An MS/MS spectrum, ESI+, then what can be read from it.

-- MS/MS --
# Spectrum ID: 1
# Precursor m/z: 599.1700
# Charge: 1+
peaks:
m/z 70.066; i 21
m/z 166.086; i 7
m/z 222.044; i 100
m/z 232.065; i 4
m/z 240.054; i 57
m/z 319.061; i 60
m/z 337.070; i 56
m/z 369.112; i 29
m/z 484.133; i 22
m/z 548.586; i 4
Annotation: Not annotated. Eluted at 53 s.

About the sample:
Species: Homo sapiens
Instrument: Q Exactive
Study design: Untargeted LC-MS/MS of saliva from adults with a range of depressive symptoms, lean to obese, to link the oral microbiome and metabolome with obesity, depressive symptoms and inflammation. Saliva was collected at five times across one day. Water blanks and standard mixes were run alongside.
Run details: extract: 80% methanol; material: saliva; time: 12:00 h
Title: SEED - Saliva Dataset
